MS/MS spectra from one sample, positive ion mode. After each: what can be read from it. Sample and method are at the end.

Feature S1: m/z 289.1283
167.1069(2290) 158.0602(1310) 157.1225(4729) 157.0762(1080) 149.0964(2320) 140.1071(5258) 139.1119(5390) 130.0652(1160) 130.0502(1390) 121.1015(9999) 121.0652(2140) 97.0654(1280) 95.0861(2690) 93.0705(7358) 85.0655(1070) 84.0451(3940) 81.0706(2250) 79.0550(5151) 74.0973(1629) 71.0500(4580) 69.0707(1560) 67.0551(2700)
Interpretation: Likely formula C13H20O7 ([M+H]+, ion C13H21O7+). (p = 0.93). Collision energy 27.5.
Annotated peaks: 167.1069 C10H15O2+; 157.1225 C9H17O2+; 149.0964 C10H13O+; 139.1119 C9H15O+; 121.1015 C9H13+; 121.0652 C8H9O+; 97.0654 C6H9O+; 95.0861 C7H11+; 93.0705 C7H9+; 85.0655 C5H9O+; 81.0706 C6H9+; 79.0550 C6H7+; 71.0500 C4H7O+; 69.0707 C5H9+; 67.0551 C5H7+

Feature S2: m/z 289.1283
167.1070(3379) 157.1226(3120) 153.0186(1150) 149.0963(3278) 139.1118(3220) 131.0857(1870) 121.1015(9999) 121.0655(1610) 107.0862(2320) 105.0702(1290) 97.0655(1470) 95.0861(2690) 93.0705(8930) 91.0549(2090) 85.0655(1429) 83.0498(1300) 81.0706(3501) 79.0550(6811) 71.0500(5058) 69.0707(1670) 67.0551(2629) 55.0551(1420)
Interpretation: Likely formula C13H20O7 ([M+H]+, ion C13H21O7+). (p = 0.96). Collision energy 27.5.
Annotated peaks: 167.1070 C10H15O2+; 157.1226 C9H17O2+; 153.0186 C7H5O4+; 149.0963 C10H13O+; 139.1118 C9H15O+; 131.0857 C10H11+; 121.1015 C9H13+; 121.0655 C8H9O+; 107.0862 C8H11+; 105.0702 C8H9+; 97.0655 C6H9O+; 95.0861 C7H11+; 93.0705 C7H9+; 91.0549 C7H7+; 85.0655 C5H9O+; 83.0498 C5H7O+; 81.0706 C6H9+; 79.0550 C6H7+; 71.0500 C4H7O+; 69.0707 C5H9+; 67.0551 C5H7+; 55.0551 C4H7+

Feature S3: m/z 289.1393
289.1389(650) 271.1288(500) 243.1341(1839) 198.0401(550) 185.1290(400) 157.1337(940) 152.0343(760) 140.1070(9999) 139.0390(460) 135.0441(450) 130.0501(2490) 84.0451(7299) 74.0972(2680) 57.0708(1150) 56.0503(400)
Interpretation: Likely formula C12H20N2O6 ([M+H]+, ion C12H21N2O6+). Likely class: Carboxylic acids and derivatives. (p = 0.99). Collision energy 27.5.
Annotated peaks: 289.1389 C12H21N2O6+ (precursor); 271.1288 C12H19N2O5+ (loss of H2O); 243.1341 C11H19N2O4+ (loss of CH2O2); 185.1290 C9H17N2O2+; 157.1337 C8H17N2O+; 152.0343 C7H6NO3+; 140.1070 C8H14NO+; 139.0390 C7H7O3+; 135.0441 C8H7O2+; 130.0501 C5H8NO3+; 84.0451 C4H6NO+; 74.0972 C4H12N+; 57.0708 C4H9+; 56.0503 C3H6N+

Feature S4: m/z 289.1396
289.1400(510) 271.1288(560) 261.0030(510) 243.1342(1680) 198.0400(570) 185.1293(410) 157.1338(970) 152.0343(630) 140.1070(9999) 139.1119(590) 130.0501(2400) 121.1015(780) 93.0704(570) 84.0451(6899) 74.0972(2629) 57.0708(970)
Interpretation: Likely formula C12H20N2O6 ([M+H]+, ion C12H21N2O6+). Likely class: Carboxylic acids and derivatives. (p = 0.98). Collision energy 27.5.
Annotated peaks: 289.1400 C12H21N2O6+ (precursor); 271.1288 C12H19N2O5+ (loss of H2O); 243.1342 C11H19N2O4+ (loss of CH2O2); 185.1293 C9H17N2O2+; 157.1338 C8H17N2O+; 152.0343 C7H6NO3+; 140.1070 C8H14NO+; 139.1119 C9H15O+; 130.0501 C5H8NO3+; 121.1015 C9H13+; 93.0704 C7H9+; 84.0451 C4H6NO+; 74.0972 C4H12N+; 57.0708 C4H9+

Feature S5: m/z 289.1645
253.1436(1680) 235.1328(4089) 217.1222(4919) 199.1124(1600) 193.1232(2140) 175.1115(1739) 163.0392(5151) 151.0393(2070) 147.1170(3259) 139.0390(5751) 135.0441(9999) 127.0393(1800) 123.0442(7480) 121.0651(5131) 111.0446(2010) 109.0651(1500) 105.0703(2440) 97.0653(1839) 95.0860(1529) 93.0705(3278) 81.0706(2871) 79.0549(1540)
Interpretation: Likely formula C14H24O6 ([M+H]+, ion C14H25O6+). (p = 0.92). Collision energy 27.5.
Annotated peaks: 253.1436 C14H21O4+ (loss of 2 H2O); 235.1328 C14H19O3+ (loss of 3 H2O); 217.1222 C14H17O2+ (loss of H8O4); 199.1124 C14H15O+ (loss of H10O5); 193.1232 C12H17O2+ (loss of C2H8O4); 175.1115 C12H15O+; 151.0393 C8H7O3+; 147.1170 C11H15+; 139.0390 C7H7O3+; 135.0441 C8H7O2+; 127.0393 C6H7O3+; 123.0442 C7H7O2+; 121.0651 C8H9O+; 111.0446 C6H7O2+; 109.0651 C7H9O+; 105.0703 C8H9+; 97.0653 C6H9O+; 95.0860 C7H11+; 93.0705 C7H9+; 81.0706 C6H9+; 79.0549 C6H7+

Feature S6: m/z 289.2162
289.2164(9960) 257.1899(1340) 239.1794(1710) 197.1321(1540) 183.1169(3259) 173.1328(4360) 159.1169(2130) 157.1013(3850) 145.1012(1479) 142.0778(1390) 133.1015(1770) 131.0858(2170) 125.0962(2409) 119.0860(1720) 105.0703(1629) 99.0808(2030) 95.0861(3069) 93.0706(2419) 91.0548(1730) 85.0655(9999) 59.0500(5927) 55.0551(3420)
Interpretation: The ion is C19H29O2+. (p = 1.00). Collision energy 27.5.
Annotated peaks: 289.2164 C19H29O2+ (precursor); 257.1899 C18H25O+ (loss of CH4O); 239.1794 C18H23+ (loss of CH6O2); 173.1328 C13H17+; 159.1169 C12H15+; 157.1013 C12H13+; 145.1012 C11H13+; 142.0778 C11H10+•; 133.1015 C10H13+; 131.0858 C10H11+; 125.0962 C8H13O+; 119.0860 C9H11+; 105.0703 C8H9+; 99.0808 C6H11O+; 95.0861 C7H11+; 93.0706 C7H9+; 91.0548 C7H7+; 85.0655 C5H9O+; 59.0500 C3H7O+; 55.0551 C4H7+

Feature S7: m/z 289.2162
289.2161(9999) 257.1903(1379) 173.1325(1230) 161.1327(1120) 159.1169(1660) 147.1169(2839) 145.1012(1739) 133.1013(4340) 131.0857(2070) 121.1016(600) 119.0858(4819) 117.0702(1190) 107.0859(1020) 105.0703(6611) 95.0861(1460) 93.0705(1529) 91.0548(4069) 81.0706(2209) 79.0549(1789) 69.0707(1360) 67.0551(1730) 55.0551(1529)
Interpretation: The ion is C19H29O2+. (p = 1.00). Collision energy 27.5.
Annotated peaks: 289.2161 C19H29O2+ (precursor); 257.1903 C18H25O+ (loss of CH4O); 173.1325 C13H17+; 161.1327 C12H17+; 159.1169 C12H15+; 147.1169 C11H15+; 145.1012 C11H13+; 133.1013 C10H13+; 131.0857 C10H11+; 121.1016 C9H13+; 119.0858 C9H11+; 117.0702 C9H9+; 107.0859 C8H11+; 105.0703 C8H9+; 95.0861 C7H11+; 93.0705 C7H9+; 91.0548 C7H7+; 81.0706 C6H9+; 79.0549 C6H7+; 69.0707 C5H9+; 67.0551 C5H7+; 55.0551 C4H7+

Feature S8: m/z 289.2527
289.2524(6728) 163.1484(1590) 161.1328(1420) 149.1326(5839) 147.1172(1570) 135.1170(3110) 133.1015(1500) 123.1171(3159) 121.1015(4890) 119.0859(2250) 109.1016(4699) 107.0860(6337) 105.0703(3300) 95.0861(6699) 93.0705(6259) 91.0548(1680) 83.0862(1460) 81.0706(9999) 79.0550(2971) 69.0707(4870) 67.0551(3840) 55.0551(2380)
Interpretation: The ion is C20H33O+. Likely class: Prenol lipids. (p = 1.00). Collision energy 27.5.
Annotated peaks: 289.2524 C20H33O+ (precursor); 163.1484 C12H19+; 161.1328 C12H17+; 149.1326 C11H17+; 147.1172 C11H15+; 135.1170 C10H15+; 133.1015 C10H13+; 123.1171 C9H15+; 121.1015 C9H13+; 119.0859 C9H11+; 109.1016 C8H13+; 107.0860 C8H11+; 105.0703 C8H9+; 95.0861 C7H11+; 93.0705 C7H9+; 91.0548 C7H7+; 83.0862 C6H11+; 81.0706 C6H9+; 79.0550 C6H7+; 69.0707 C5H9+; 67.0551 C5H7+; 55.0551 C4H7+

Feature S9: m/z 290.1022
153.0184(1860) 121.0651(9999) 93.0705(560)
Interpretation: The ion is C15H16NO5+. (p = 0.99). Collision energy 27.5.
Annotated peaks: 153.0184 C7H5O4+; 121.0651 C8H9O+; 93.0705 C7H9+

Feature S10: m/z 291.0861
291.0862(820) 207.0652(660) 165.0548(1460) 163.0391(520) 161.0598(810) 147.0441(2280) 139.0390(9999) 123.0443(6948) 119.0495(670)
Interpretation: Level 2: epicatechin | C15H14O6 | [M+H]+ | C1(O)Cc2c(O)cc(O)cc2OC1c1ccc(O)c(O)c1 Could also be 3`,4,4`,5,7-Pentahydroxyflavan (Oc1cc(O)c2c(c1)OC(c1ccc(O)c(O)c1)CC2O). Class: Phenylpropanoids and polyketides > Flavonoids. Collision energy 27.5.
Annotated peaks: 291.0862 C15H15O6+ (precursor); 207.0652 C11H11O4+ (loss of C4H4O2); 165.0548 C9H9O3+; 163.0391 C9H7O3+; 161.0598 C10H9O2+; 147.0441 C9H7O2+; 139.0390 C7H7O3+; 123.0443 C7H7O2+; 119.0495 C8H7O+

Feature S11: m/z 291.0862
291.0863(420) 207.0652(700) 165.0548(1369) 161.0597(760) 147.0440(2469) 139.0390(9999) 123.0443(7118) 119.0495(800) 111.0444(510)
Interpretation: [M+H]+ of epicatechin (C15H14O6); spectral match. Oc1cc(O)c2c(c1)OC(c1ccc(O)c(O)c1)C(O)C2 Alternative with the same formula: 3`,4,4`,5,7-Pentahydroxyflavan (Oc1cc(O)c2c(c1)OC(c1ccc(O)c(O)c1)CC2O). Class: Flavonoids. Collision energy 27.5.
Annotated peaks: 291.0863 C15H15O6+ (precursor); 207.0652 C11H11O4+ (loss of C4H4O2); 165.0548 C9H9O3+; 161.0597 C10H9O2+; 147.0440 C9H7O2+; 139.0390 C7H7O3+; 123.0443 C7H7O2+; 119.0495 C8H7O+; 111.0444 C6H7O2+

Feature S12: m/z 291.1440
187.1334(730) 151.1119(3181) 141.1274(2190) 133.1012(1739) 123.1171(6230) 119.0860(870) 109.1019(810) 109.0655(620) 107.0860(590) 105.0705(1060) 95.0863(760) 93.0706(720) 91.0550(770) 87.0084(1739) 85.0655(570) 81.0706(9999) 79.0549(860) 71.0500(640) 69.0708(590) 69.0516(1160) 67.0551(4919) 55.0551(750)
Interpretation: Likely formula C13H22O7 ([M+H]+, ion C13H23O7+). (p = 0.98). Collision energy 27.5.
Annotated peaks: 187.1334 C10H19O3+; 151.1119 C10H15O+; 141.1274 C9H17O+; 133.1012 C10H13+; 123.1171 C9H15+; 119.0860 C9H11+; 109.1019 C8H13+; 109.0655 C7H9O+; 107.0860 C8H11+; 105.0705 C8H9+; 95.0863 C7H11+; 93.0706 C7H9+; 91.0550 C7H7+; 87.0084 C3H3O3+; 85.0655 C5H9O+; 81.0706 C6H9+; 79.0549 C6H7+; 71.0500 C4H7O+; 69.0708 C5H9+; 67.0551 C5H7+; 55.0551 C4H7+

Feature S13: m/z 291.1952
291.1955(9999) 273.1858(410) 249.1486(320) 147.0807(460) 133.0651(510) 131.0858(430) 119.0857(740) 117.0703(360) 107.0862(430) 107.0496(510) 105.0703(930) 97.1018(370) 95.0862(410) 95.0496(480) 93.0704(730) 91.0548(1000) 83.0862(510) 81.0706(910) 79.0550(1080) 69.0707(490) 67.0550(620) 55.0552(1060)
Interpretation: The ion is C18H27O3+. (p = 1.00). Collision energy 27.5.
Annotated peaks: 291.1955 C18H27O3+ (precursor); 273.1858 C18H25O2+ (loss of H2O); 249.1486 C15H21O3+ (loss of C3H6); 147.0807 C10H11O+; 133.0651 C9H9O+; 131.0858 C10H11+; 119.0857 C9H11+; 117.0703 C9H9+; 107.0862 C8H11+; 107.0496 C7H7O+; 105.0703 C8H9+; 97.1018 C7H13+; 95.0862 C7H11+; 95.0496 C6H7O+; 93.0704 C7H9+; 91.0548 C7H7+; 83.0862 C6H11+; 81.0706 C6H9+; 79.0550 C6H7+; 69.0707 C5H9+; 67.0550 C5H7+; 55.0552 C4H7+

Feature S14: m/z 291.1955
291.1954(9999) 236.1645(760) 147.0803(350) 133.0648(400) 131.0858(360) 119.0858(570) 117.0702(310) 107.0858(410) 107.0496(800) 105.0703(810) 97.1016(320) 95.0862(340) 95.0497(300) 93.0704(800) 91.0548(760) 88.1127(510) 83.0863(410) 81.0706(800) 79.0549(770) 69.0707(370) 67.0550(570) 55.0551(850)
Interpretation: The ion is C18H27O3+. (p = 1.00). Collision energy 27.5.
Annotated peaks: 291.1954 C18H27O3+ (precursor); 147.0803 C10H11O+; 133.0648 C9H9O+; 131.0858 C10H11+; 119.0858 C9H11+; 117.0702 C9H9+; 107.0858 C8H11+; 107.0496 C7H7O+; 105.0703 C8H9+; 97.1016 C7H13+; 95.0862 C7H11+; 95.0497 C6H7O+; 93.0704 C7H9+; 91.0548 C7H7+; 83.0863 C6H11+; 81.0706 C6H9+; 79.0549 C6H7+; 69.0707 C5H9+; 67.0550 C5H7+; 55.0551 C4H7+

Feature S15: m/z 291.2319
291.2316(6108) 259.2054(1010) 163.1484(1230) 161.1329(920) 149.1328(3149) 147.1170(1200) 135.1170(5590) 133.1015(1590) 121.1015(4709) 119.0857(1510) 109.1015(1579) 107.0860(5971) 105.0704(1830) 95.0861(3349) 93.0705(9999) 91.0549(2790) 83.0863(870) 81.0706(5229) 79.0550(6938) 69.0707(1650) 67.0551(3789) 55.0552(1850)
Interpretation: The ion is C19H31O2+. Likely class: Fatty Acyls. (p = 1.00). Collision energy 27.5.
Annotated peaks: 291.2316 C19H31O2+ (precursor); 259.2054 C18H27O+ (loss of CH4O); 163.1484 C12H19+; 161.1329 C12H17+; 149.1328 C11H17+; 147.1170 C11H15+; 135.1170 C10H15+; 133.1015 C10H13+; 121.1015 C9H13+; 119.0857 C9H11+; 109.1015 C8H13+; 107.0860 C8H11+; 105.0704 C8H9+; 95.0861 C7H11+; 93.0705 C7H9+; 91.0549 C7H7+; 83.0863 C6H11+; 81.0706 C6H9+; 79.0550 C6H7+; 69.0707 C5H9+; 67.0551 C5H7+; 55.0552 C4H7+

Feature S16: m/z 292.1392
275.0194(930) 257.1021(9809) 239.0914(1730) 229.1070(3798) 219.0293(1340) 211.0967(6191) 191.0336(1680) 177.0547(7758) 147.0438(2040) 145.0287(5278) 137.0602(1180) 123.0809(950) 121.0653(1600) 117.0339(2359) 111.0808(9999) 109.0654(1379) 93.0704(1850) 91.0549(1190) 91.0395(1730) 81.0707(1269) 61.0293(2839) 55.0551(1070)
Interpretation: Likely formula C12H18O7 ([M+NH4]+, ion C12H22NO7+). (p = 0.94). Collision energy 27.5.
Annotated peaks: 257.1021 C12H17O6+ (loss of H2O + NH3); 239.0914 C12H15O5+ (loss of 2 H2O + NH3); 229.1070 C11H17O5+ (loss of CH5NO2); 211.0967 C11H15O4+ (loss of CH7NO3); 177.0547 C10H9O3+; 147.0438 C9H7O2+; 145.0287 C9H5O2+; 137.0602 C8H9O2+; 123.0809 C8H11O+; 121.0653 C8H9O+; 117.0339 C8H5O+; 111.0808 C7H11O+; 109.0654 C7H9O+; 93.0704 C7H9+; 91.0549 C7H7+; 91.0395 C3H7O3+; 81.0707 C6H9+; 61.0293 C2H5O2+; 55.0551 C4H7+

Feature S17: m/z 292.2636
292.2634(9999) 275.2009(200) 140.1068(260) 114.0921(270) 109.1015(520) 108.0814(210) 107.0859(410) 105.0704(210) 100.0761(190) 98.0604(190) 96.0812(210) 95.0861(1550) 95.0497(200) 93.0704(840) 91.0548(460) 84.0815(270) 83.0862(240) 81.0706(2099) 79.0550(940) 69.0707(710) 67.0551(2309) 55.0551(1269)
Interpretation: The ion is C19H34NO+. (p = 1.00). Collision energy 27.5.
Annotated peaks: 292.2634 C19H34NO+ (precursor); 140.1068 C8H14NO+; 114.0921 C6H12NO+; 109.1015 C8H13+; 108.0814 C7H10N+; 107.0859 C8H11+; 105.0704 C8H9+; 100.0761 C5H10NO+; 98.0604 C5H8NO+; 96.0812 C6H10N+; 95.0861 C7H11+; 95.0497 C6H7O+; 93.0704 C7H9+; 91.0548 C7H7+; 84.0815 C5H10N+; 83.0862 C6H11+; 81.0706 C6H9+; 79.0550 C6H7+; 69.0707 C5H9+; 67.0551 C5H7+; 55.0551 C4H7+

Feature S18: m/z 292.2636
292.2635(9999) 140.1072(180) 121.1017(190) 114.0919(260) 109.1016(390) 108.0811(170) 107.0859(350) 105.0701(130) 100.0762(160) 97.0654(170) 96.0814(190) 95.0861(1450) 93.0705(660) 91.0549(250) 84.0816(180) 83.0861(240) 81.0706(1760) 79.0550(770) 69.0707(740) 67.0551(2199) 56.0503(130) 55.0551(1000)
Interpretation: The ion is C19H34NO+. (p = 1.00). Collision energy 27.5.
Annotated peaks: 292.2635 C19H34NO+ (precursor); 140.1072 C8H14NO+; 121.1017 C9H13+; 114.0919 C6H12NO+; 109.1016 C8H13+; 108.0811 C7H10N+; 107.0859 C8H11+; 105.0701 C8H9+; 100.0762 C5H10NO+; 97.0654 C6H9O+; 96.0814 C6H10N+; 95.0861 C7H11+; 93.0705 C7H9+; 91.0549 C7H7+; 84.0816 C5H10N+; 83.0861 C6H11+; 81.0706 C6H9+; 79.0550 C6H7+; 69.0707 C5H9+; 67.0551 C5H7+; 56.0503 C3H6N+; 55.0551 C4H7+

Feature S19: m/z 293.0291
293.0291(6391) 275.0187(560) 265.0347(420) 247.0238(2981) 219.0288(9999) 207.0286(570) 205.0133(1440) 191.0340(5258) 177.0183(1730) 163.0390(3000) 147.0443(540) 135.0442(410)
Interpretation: Likely formula C13H8O8 ([M+H]+, ion C13H9O8+). (p = 0.86). Collision energy 27.5.
Structure candidates for C13H8O8 [M+H]+, most likely first: Brevifolincarboxylic acid, O=C1CC(C(=O)O)c2c1oc(=O)c1cc(O)c(O)c(O)c21 (15%); O=C(O)C1Cc2c(oc(=O)c3cc(O)c(O)c(O)c23)C1=O (12%); O=C(O)Cc1c2c3c(cc(O)c(O)c3oc1=O)C(=O)OC2 (9%); none of these (64%)
Annotated peaks: 293.0291 C13H9O8+ (precursor); 275.0187 C13H7O7+ (loss of H2O); 265.0347 C12H9O7+ (loss of CO); 247.0238 C12H7O6+ (loss of CH2O2); 219.0288 C11H7O5+ (loss of C2H2O3); 207.0286 C10H7O5+ (loss of C3H2O3); 191.0340 C10H7O4+; 177.0183 C9H5O4+; 163.0390 C9H7O3+; 147.0443 C9H7O2+

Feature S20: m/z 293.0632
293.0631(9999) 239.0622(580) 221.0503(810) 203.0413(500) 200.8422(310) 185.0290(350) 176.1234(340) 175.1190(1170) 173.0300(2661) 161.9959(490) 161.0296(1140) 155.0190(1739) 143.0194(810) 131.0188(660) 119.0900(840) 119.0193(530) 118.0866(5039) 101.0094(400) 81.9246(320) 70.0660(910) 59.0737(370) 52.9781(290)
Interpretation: Not annotated. Collision energy 27.5.

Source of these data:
Species named by the depositors: Persicaria chinensis
Mass spectrometer: Q Exactive
Title: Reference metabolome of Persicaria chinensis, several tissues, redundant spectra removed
